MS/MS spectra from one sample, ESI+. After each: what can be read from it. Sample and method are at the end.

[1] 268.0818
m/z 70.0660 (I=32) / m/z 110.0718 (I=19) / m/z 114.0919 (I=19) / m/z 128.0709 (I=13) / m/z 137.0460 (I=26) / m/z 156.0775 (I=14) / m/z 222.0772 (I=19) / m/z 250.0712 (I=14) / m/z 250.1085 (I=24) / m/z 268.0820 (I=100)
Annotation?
Composition C12H14NO6+; not identified further. This ion alone may not settle the call. Estimated probability 0.95. RT 5.0 min.
Peak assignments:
  268.0820: precursor
  250.0712: C12H12NO5+ loss of H2O
  222.0772: C11H12NO4+ loss of CH2O2
  137.0460: C4H9O5+
  128.0709: C6H10NO2+
  70.0660: C4H8N+

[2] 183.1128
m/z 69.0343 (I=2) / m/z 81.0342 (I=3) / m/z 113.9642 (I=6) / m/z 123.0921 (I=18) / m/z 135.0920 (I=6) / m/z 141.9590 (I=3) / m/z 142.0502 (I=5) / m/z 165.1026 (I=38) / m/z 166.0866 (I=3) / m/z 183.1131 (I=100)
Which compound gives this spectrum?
Composition C9H15N2O2+; not identified further. Estimated probability 0.97. RT 4.8 min.
Peak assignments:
  183.1131: precursor
  166.0866: C9H12NO2+ loss of NH3
  165.1026: C9H13N2O+ loss of H2O
  135.0920: C8H11N2+ loss of CH4O2
  123.0921: C7H11N2+ loss of C2H4O2
  81.0342: C5H5O+
  69.0343: C4H5O+

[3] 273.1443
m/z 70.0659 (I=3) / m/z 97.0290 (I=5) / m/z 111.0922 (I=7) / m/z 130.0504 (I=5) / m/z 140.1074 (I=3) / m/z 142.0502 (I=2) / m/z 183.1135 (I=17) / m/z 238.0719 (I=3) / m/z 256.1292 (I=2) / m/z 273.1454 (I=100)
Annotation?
Composition C12H21N2O5+; not identified further. Estimated probability 0.98. RT 4.7 min.
Peak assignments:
  273.1454: precursor
  183.1135: C9H15N2O2+ loss of C3H6O3
  142.0502: C6H8NO3+
  140.1074: C8H14NO+
  130.0504: C5H8NO3+
  111.0922: C6H11N2+
  97.0290: C5H5O2+
  70.0659: C4H8N+

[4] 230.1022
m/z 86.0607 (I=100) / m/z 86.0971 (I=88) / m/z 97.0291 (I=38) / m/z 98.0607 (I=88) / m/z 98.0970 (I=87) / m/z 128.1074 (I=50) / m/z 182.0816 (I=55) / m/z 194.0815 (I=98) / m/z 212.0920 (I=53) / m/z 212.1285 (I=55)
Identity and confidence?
Composition C10H16NO5+; not identified further. Estimated probability 1.00. RT 4.8 min.
Peak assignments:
  212.0920: C10H14NO4+ loss of H2O
  194.0815: C10H12NO3+ loss of 2 H2O
  182.0816: C9H12NO3+ loss of CH4O2
  128.1074: C7H14NO+
  98.0970: C6H12N+
  98.0607: C5H8NO+
  97.0291: C5H5O2+
  86.0971: C5H12N+
  86.0607: C4H8NO+

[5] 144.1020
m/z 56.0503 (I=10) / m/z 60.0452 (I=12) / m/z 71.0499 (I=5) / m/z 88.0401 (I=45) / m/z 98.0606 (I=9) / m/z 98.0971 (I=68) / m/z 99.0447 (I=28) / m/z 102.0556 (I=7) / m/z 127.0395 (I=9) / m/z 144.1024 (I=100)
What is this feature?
Composition C7H14NO2+; not identified further. Estimated probability 1.00. RT 4.9 min.
Peak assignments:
  144.1024: precursor
  102.0556: C4H8NO2+ loss of C3H6
  99.0447: C5H7O2+ loss of C2H7N
  98.0971: C6H12N+ loss of CH2O2
  98.0606: C5H8NO+ loss of C2H6O
  88.0401: C3H6NO2+ loss of C4H8
  71.0499: C4H7O+ loss of C3H7NO
  60.0452: C2H6NO+ loss of C5H8O
  56.0503: C3H6N+ loss of C4H8O2

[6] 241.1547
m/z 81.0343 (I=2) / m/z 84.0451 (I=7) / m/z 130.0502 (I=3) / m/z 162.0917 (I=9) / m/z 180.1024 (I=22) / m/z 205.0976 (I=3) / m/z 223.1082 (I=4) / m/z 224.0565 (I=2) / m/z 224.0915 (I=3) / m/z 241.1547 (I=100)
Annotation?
Composition C12H21N2O3+; not identified further. Estimated probability 0.98. RT 4.8 min.
Peak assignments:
  241.1547: precursor
  180.1024: C10H14NO2+ loss of C2H7NO
  162.0917: C10H12NO+ loss of C2H9NO2
  130.0502: C5H8NO3+
  84.0451: C4H6NO+
  81.0343: C5H5O+

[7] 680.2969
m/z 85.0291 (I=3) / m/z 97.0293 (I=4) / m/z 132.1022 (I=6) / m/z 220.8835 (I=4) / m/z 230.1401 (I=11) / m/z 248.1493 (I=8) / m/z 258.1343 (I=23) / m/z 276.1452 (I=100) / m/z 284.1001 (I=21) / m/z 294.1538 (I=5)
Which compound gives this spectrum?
Not annotated. RT 4.7 min.

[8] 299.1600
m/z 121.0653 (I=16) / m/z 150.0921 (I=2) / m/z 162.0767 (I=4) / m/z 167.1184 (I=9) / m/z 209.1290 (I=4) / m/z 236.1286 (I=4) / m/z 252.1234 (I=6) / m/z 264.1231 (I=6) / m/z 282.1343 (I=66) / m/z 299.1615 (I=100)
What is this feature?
Composition C14H23N2O5+; not identified further. Estimated probability 0.99. RT 4.8 min.
Peak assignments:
  299.1615: precursor
  282.1343: C14H20NO5+ loss of NH3
  252.1234: C13H18NO4+ loss of CH5NO
  236.1286: C13H18NO3+ loss of CH5NO2
  209.1290: C11H17N2O2+ loss of C3H6O3
  167.1184: C9H15N2O+
  162.0767: C6H12NO4+
  121.0653: C8H9O+

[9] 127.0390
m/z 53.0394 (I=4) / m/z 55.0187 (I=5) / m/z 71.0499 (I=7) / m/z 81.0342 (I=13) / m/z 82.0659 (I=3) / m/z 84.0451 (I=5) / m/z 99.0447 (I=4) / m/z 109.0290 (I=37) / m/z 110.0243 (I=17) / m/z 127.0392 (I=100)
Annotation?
Composition C6H7O3+; not identified further. May be an in-source fragment. Estimated probability 1.00. RT 4.7 min.
Peak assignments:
  127.0392: precursor
  109.0290: C6H5O2+ loss of H2O
  99.0447: C5H7O2+ loss of CO
  81.0342: C5H5O+ loss of CH2O2
  71.0499: C4H7O+ loss of C2O2
  55.0187: C3H3O+ loss of C3H4O2
  53.0394: C4H5+ loss of C2H2O3

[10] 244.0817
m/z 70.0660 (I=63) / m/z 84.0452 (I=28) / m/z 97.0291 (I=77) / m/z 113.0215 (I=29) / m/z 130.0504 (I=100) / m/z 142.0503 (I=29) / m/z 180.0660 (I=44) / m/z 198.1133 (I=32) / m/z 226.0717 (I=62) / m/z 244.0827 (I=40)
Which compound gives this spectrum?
Composition C10H14NO6+; not identified further. Class: Carboxylic acids and derivatives. Estimated probability 1.00. RT 4.8 min.
Peak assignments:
  244.0827: precursor
  226.0717: C10H12NO5+ loss of H2O
  180.0660: C9H10NO3+ loss of CH2O2 + H2O
  142.0503: C6H8NO3+
  130.0504: C5H8NO3+
  97.0291: C5H5O2+
  84.0452: C4H6NO+
  70.0660: C4H8N+

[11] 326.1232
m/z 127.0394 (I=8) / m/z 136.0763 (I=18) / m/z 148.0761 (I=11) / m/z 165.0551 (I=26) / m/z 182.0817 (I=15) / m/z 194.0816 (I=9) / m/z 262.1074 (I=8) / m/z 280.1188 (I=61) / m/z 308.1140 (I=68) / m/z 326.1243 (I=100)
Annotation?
Composition C15H20NO7+; not identified further. Class: Carboxylic acids and derivatives. Estimated probability 1.00. RT 4.7 min.
Peak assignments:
  326.1243: precursor
  308.1140: C15H18NO6+ loss of H2O
  280.1188: C14H18NO5+ loss of CH2O2
  194.0816: C10H12NO3+
  182.0817: C9H12NO3+
  165.0551: C9H9O3+
  148.0761: C9H10NO+
  136.0763: C8H10NO+
  127.0394: C6H7O3+

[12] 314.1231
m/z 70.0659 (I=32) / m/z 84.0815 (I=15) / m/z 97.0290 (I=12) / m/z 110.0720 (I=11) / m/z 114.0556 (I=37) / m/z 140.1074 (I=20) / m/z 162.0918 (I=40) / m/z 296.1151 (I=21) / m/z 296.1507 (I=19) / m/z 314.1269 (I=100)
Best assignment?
Unknown. RT 5.0 min.

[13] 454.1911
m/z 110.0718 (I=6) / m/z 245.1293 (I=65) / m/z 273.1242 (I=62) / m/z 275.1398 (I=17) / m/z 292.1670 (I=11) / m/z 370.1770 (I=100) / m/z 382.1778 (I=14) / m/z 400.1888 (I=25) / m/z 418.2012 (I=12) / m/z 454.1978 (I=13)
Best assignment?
Unassigned. RT 4.9 min.

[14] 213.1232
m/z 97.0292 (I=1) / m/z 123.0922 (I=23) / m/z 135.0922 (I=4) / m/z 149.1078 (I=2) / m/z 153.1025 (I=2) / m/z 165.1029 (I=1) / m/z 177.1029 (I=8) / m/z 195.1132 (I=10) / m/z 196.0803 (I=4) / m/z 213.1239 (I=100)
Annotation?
Composition C10H17N2O3+; not identified further. Estimated probability 1.00. RT 4.8 min.
Peak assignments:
  213.1239: precursor
  195.1132: C10H15N2O2+ loss of H2O
  177.1029: C10H13N2O+ loss of 2 H2O
  165.1029: C9H13N2O+ loss of CH4O2
  153.1025: C8H13N2O+ loss of C2H4O2
  149.1078: C9H13N2+ loss of CH2O2 + H2O
  135.0922: C8H11N2+ loss of C2H6O3
  123.0922: C7H11N2+ loss of C3H6O3
  97.0292: C5H5O2+

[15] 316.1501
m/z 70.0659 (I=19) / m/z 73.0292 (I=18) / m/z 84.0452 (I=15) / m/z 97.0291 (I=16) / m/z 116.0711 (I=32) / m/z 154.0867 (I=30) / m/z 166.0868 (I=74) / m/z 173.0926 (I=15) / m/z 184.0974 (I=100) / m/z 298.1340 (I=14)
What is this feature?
Likely formula C13H21N3O6 ([M+H]+, ion C13H22N3O6+). Estimated probability 0.96. RT 4.8 min.
Peak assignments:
  184.0974: C9H14NO3+
  173.0926: C7H13N2O3+
  166.0868: C9H12NO2+
  154.0867: C8H12NO2+
  116.0711: C5H10NO2+
  97.0291: C5H5O2+
  84.0452: C4H6NO+
  73.0292: C3H5O2+
  70.0659: C4H8N+

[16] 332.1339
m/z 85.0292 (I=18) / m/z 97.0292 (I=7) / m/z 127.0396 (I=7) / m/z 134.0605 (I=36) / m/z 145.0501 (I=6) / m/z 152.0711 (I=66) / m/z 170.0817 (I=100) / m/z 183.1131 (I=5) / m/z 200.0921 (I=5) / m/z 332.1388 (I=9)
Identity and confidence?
Composition C14H22NO8+; not identified further. Estimated probability 1.00. RT 4.8 min.
Peak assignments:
  332.1388: precursor
  200.0921: C9H14NO4+
  170.0817: C8H12NO3+
  152.0711: C8H10NO2+
  145.0501: C6H9O4+
  134.0605: C8H8NO+
  127.0396: C6H7O3+
  97.0292: C5H5O2+
  85.0292: C4H5O2+

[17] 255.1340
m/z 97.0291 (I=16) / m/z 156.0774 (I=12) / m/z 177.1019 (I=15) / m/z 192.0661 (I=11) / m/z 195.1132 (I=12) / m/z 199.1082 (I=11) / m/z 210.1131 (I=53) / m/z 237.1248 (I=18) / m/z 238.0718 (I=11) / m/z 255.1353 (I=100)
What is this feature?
Best ion formula, uncertain: C12H19N2O4+. Estimated probability 0.87. RT 5.1 min.
Peak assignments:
  255.1353: precursor
  237.1248: C12H17N2O3+ loss of H2O
  210.1131: C11H16NO3+ loss of CH3NO
  199.1082: C9H15N2O3+ loss of C3H4O
  195.1132: C10H15N2O2+ loss of C2H4O2
  192.0661: C10H10NO3+ loss of C2H9NO
  97.0291: C5H5O2+

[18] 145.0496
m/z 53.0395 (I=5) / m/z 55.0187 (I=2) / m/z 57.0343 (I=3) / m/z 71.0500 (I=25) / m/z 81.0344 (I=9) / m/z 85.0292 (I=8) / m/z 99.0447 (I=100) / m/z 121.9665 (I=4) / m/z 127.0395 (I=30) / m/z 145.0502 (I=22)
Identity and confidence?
Composition C6H9O4+; not identified further. Estimated probability 1.00. RT 5.0 min.
Peak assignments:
  145.0502: precursor
  127.0395: C6H7O3+ loss of H2O
  99.0447: C5H7O2+ loss of CH2O2
  85.0292: C4H5O2+ loss of C2H4O2
  81.0344: C5H5O+ loss of CH2O2 + H2O
  71.0500: C4H7O+ loss of C2H2O3
  53.0395: C4H5+ loss of C2H4O4

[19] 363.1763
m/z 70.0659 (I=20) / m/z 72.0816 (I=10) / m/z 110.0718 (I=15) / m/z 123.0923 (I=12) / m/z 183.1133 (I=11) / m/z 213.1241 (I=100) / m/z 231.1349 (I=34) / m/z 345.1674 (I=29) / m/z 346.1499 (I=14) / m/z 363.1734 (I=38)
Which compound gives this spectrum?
Composition C15H27N2O8+; not identified further. Estimated probability 1.00. RT 4.9 min.
Peak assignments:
  345.1674: C15H25N2O7+ loss of H2O
  231.1349: C10H19N2O4+
  213.1241: C10H17N2O3+
  183.1133: C9H15N2O2+
  123.0923: C7H11N2+
  72.0816: C4H10N+
  70.0659: C4H8N+

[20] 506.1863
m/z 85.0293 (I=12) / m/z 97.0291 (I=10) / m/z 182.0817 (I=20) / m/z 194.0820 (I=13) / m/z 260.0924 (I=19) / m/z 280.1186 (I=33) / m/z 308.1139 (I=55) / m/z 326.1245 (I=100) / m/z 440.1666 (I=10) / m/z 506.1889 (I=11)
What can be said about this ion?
Likely formula C21H31NO13 ([M+H]+, ion C21H32NO13+). Estimated probability 0.98. RT 4.7 min.
Peak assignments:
  506.1889: precursor
  326.1245: C15H20NO7+
  308.1139: C15H18NO6+
  280.1186: C14H18NO5+
  260.0924: C14H14NO4+
  194.0820: C10H12NO3+
  182.0817: C9H12NO3+
  97.0291: C5H5O2+
  85.0293: C4H5O2+

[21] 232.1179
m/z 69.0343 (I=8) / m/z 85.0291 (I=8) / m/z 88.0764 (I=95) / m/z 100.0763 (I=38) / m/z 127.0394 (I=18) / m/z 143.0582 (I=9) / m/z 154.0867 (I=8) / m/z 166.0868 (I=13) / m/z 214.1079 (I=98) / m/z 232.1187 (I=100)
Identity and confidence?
Composition C10H18NO5+; not identified further. Estimated probability 1.00. RT 5.0 min.
Peak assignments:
  232.1187: precursor
  214.1079: C10H16NO4+ loss of H2O
  166.0868: C9H12NO2+ loss of CH6O3
  154.0867: C8H12NO2+ loss of C2H6O3
  127.0394: C6H7O3+
  100.0763: C5H10NO+
  88.0764: C4H10NO+
  85.0291: C4H5O2+
  69.0343: C4H5O+

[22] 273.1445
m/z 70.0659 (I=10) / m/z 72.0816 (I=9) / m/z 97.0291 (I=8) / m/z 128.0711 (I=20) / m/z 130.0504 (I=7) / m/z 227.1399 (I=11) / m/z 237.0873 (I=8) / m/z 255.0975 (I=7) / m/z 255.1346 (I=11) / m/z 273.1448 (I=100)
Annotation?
Composition C12H21N2O5+; not identified further. Estimated probability 1.00. RT 5.1 min.
Peak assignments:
  273.1448: precursor
  255.1346: C12H19N2O4+ loss of H2O
  227.1399: C11H19N2O3+ loss of CH2O2
  130.0504: C5H8NO3+
  128.0711: C6H10NO2+
  97.0291: C5H5O2+
  72.0816: C4H10N+
  70.0659: C4H8N+

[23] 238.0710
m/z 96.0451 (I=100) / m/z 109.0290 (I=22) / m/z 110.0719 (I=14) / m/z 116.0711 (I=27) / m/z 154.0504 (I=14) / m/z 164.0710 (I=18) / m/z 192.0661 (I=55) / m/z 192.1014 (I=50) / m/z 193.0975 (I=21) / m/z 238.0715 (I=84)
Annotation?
Composition C11H12NO5+; not identified further. Estimated probability 1.00. RT 4.7 min.
Peak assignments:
  238.0715: precursor
  192.0661: C10H10NO3+ loss of CH2O2
  164.0710: C9H10NO2+ loss of C2H2O3
  154.0504: C7H8NO3+ loss of C4H4O2
  109.0290: C6H5O2+
  96.0451: C5H6NO+

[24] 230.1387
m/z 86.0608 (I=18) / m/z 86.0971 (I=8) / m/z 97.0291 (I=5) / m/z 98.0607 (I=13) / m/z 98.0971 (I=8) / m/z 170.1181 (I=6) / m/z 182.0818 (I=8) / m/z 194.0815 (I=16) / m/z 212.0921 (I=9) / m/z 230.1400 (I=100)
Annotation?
Composition C11H20NO4+; not identified further. Estimated probability 0.98. RT 5.1 min.
Peak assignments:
  230.1400: precursor
  182.0818: C9H12NO3+ loss of C2H8O
  170.1181: C9H16NO2+ loss of C2H4O2
  98.0971: C6H12N+
  98.0607: C5H8NO+
  97.0291: C5H5O2+
  86.0971: C5H12N+
  86.0608: C4H8NO+

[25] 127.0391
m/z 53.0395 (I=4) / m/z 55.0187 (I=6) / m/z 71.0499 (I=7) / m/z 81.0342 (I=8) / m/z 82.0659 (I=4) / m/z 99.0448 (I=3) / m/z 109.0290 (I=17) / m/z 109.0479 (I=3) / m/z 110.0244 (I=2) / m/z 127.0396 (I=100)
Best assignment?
Composition C6H7O3+; not identified further. Estimated probability 1.00. RT 5.1 min.
Peak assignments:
  127.0396: precursor
  109.0290: C6H5O2+ loss of H2O
  99.0448: C5H7O2+ loss of CO
  81.0342: C5H5O+ loss of CH2O2
  71.0499: C4H7O+ loss of C2O2
  55.0187: C3H3O+ loss of C3H4O2
  53.0395: C4H5+ loss of C2H2O3

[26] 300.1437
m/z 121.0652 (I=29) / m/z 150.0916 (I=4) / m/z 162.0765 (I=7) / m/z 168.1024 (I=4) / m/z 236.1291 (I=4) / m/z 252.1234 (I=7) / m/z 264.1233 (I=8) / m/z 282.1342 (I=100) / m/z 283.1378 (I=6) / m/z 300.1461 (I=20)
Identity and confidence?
Likely formula C14H21NO6 ([M+H]+, ion C14H22NO6+). Estimated probability 0.97. RT 4.8 min.
Peak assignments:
  300.1461: precursor
  282.1342: C14H20NO5+ loss of H2O
  264.1233: C14H18NO4+ loss of 2 H2O
  252.1234: C13H18NO4+ loss of CH4O2
  236.1291: C13H18NO3+ loss of CH2O2 + H2O
  168.1024: C9H14NO2+
  162.0765: C6H12NO4+
  121.0652: C8H9O+
Possible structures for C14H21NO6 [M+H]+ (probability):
  Oc1ccc(CCNCC2(O)OCC(O)C(O)C2O)cc1 (in silico) 6%
  OCC1OC(O)(CNCCc2ccc(O)cc2)C(O)C1O (in silico) 5%
  something else 89%

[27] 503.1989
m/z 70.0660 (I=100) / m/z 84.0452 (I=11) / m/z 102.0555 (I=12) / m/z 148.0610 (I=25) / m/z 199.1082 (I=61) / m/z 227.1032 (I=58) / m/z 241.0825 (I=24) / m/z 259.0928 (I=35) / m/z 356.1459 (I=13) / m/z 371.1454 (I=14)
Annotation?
Likely formula C20H30N4O11 ([M+H]+, ion C20H31N4O11+). Estimated probability 0.96. RT 4.9 min.
Peak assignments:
  371.1454: C16H23N2O8+
  356.1459: C15H22N3O7+
  259.0928: C10H15N2O6+
  241.0825: C10H13N2O5+
  227.1032: C10H15N2O4+
  199.1082: C9H15N2O3+
  148.0610: C5H10NO4+
  102.0555: C4H8NO2+
  84.0452: C4H6NO+
  70.0660: C4H8N+

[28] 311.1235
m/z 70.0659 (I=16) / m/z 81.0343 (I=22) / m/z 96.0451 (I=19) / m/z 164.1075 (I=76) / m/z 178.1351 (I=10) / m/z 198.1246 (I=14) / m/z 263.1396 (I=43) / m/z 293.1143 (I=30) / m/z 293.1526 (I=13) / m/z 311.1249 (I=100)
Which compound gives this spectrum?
Best ion formula, uncertain: C14H19N2O6+. Estimated probability 0.84. RT 4.9 min.
Peak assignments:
  311.1249: precursor
  293.1143: C14H17N2O5+ loss of H2O
  178.1351: C12H18O+•
  164.1075: C10H14NO+
  96.0451: C5H6NO+
  81.0343: C5H5O+
  70.0659: C4H8N+

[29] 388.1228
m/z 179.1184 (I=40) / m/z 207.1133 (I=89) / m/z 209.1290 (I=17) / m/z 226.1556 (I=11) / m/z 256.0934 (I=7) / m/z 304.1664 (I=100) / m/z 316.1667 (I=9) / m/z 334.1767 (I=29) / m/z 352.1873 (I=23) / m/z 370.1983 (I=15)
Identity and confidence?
Unassigned. RT 4.9 min.

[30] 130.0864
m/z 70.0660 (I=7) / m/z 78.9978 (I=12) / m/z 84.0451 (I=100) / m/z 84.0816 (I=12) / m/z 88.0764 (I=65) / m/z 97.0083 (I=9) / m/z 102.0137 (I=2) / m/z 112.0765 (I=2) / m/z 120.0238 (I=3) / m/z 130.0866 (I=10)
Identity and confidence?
Composition C6H12NO2+; not identified further. Estimated probability 1.00. RT 5.2 min.
Peak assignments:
  130.0866: precursor
  88.0764: C4H10NO+ loss of C2H2O
  84.0816: C5H10N+ loss of CH2O2
  84.0451: C4H6NO+ loss of C2H6O
  70.0660: C4H8N+ loss of C2H4O2

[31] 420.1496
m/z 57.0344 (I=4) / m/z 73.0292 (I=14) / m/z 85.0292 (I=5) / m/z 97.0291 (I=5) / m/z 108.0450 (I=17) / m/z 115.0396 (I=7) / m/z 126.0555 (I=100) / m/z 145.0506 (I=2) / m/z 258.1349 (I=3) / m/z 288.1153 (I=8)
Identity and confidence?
Likely formula C17H25NO11 ([M+H]+, ion C17H26NO11+). Estimated probability 0.97. RT 4.6 min.
Peak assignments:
  126.0555: C6H8NO2+
  115.0396: C5H7O3+
  108.0450: C6H6NO+
  97.0291: C5H5O2+
  85.0292: C4H5O2+
  73.0292: C3H5O2+
  57.0344: C3H5O+

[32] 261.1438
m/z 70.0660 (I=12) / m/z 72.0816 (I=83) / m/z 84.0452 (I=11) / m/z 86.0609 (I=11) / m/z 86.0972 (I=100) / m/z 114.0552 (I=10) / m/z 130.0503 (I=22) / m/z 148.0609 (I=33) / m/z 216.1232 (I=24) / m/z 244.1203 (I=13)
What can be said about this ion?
Tentative: Leu-Glu (C11H20N2O5, [M+H]+), CC(C)CC(N)C(=O)NC(CCC(=O)O)C(=O)O, or a close isomer. RT 4.7 min.
Peak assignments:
  148.0609: C5H10NO4+
  130.0503: C5H8NO3+
  86.0972: C5H12N+
  84.0452: C4H6NO+
  72.0816: C4H10N+
  70.0660: C4H8N+

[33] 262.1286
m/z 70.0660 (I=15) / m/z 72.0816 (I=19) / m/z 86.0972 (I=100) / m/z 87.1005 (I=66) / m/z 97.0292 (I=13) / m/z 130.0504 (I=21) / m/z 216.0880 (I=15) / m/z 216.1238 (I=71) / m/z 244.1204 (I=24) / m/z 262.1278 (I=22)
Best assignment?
Likely formula C11H19NO6 ([M+H]+, ion C11H20NO6+). Class: Carboxylic acids and derivatives. Estimated probability 0.90. RT 4.9 min.
Peak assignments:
  262.1278: precursor
  216.1238: C10H18NO4+ loss of CH2O2
  216.0880: C9H14NO5+ loss of C2H6O
  130.0504: C5H8NO3+
  97.0292: C5H5O2+
  86.0972: C5H12N+
  72.0816: C4H10N+
  70.0660: C4H8N+

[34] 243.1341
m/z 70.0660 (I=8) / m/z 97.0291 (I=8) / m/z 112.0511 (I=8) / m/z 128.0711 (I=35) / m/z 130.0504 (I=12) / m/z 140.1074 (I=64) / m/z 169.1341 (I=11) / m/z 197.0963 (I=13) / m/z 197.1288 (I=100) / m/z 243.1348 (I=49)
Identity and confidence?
Likely formula C11H18N2O4 ([M+H]+, ion C11H19N2O4+). Class: Carboxylic acids and derivatives. Estimated probability 0.86. RT 5.0 min.
Peak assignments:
  243.1348: precursor
  197.1288: C10H17N2O2+ loss of CH2O2
  169.1341: C9H17N2O+ loss of C2H2O3
  140.1074: C8H14NO+
  130.0504: C5H8NO3+
  128.0711: C6H10NO2+
  97.0291: C5H5O2+
  70.0660: C4H8N+

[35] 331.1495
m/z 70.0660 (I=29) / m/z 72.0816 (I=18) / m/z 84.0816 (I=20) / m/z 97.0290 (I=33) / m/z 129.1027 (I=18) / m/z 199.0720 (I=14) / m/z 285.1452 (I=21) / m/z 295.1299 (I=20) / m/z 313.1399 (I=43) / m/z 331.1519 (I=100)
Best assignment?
Best ion formula, uncertain: C14H23N2O7+. Estimated probability 0.84. RT 4.7 min.
Peak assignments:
  331.1519: precursor
  313.1399: C14H21N2O6+ loss of H2O
  295.1299: C14H19N2O5+ loss of 2 H2O
  285.1452: C13H21N2O5+ loss of CH2O2
  199.0720: C8H11N2O4+
  129.1027: C6H13N2O+
  97.0290: C5H5O2+
  84.0816: C5H10N+
  72.0816: C4H10N+
  70.0660: C4H8N+

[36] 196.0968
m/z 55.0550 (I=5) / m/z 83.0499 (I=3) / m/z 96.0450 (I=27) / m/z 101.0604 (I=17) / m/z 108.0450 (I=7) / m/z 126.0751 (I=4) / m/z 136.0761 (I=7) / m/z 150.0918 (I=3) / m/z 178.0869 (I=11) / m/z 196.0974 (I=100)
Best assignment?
Composition C10H14NO3+; not identified further. Estimated probability 0.99. RT 4.7 min.
Peak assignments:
  196.0974: precursor
  178.0869: C10H12NO2+ loss of H2O
  150.0918: C9H12NO+ loss of CH2O2
  136.0761: C8H10NO+ loss of C2H4O2
  108.0450: C6H6NO+ loss of C4H8O2
  101.0604: C5H9O2+ loss of C5H5NO
  96.0450: C5H6NO+
  83.0499: C5H7O+
  55.0550: C4H7+

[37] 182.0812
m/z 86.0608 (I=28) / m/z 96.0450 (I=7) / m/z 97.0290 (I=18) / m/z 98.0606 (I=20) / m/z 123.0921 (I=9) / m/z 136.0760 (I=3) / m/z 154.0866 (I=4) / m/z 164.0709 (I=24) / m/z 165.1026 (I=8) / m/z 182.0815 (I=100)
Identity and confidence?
Composition C9H12NO3+; not identified further. Estimated probability 1.00. RT 4.9 min.
Peak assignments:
  182.0815: precursor
  164.0709: C9H10NO2+ loss of H2O
  154.0866: C8H12NO2+ loss of CO
  136.0760: C8H10NO+ loss of CH2O2
  98.0606: C5H8NO+ loss of C4H4O2
  97.0290: C5H5O2+ loss of C4H7NO
  96.0450: C5H6NO+ loss of C4H6O2
  86.0608: C4H8NO+ loss of C5H4O2

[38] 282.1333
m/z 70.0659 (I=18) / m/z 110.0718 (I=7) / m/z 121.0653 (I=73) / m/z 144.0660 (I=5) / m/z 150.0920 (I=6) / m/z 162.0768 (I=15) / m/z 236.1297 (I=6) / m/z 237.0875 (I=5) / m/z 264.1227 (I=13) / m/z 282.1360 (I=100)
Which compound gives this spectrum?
Composition C14H20NO5+; not identified further. Estimated probability 1.00. RT 5.0 min.
Peak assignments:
  282.1360: precursor
  236.1297: C13H18NO3+ loss of CH2O2
  162.0768: C6H12NO4+
  150.0920: C9H12NO+
  144.0660: C6H10NO3+
  121.0653: C8H9O+
  70.0659: C4H8N+

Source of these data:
Source given for the study: cereal vinegar sediment (food)
Mass spectrometer: Q Exactive HF-X
Material: cereal vinegar sediment
Extract: 80% methanol
Method: positive mode, HSS T3, Q Exactive HF-X
Title: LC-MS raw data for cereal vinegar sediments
Keywords: cereal vinegar sediment, LC-MS
MassIVE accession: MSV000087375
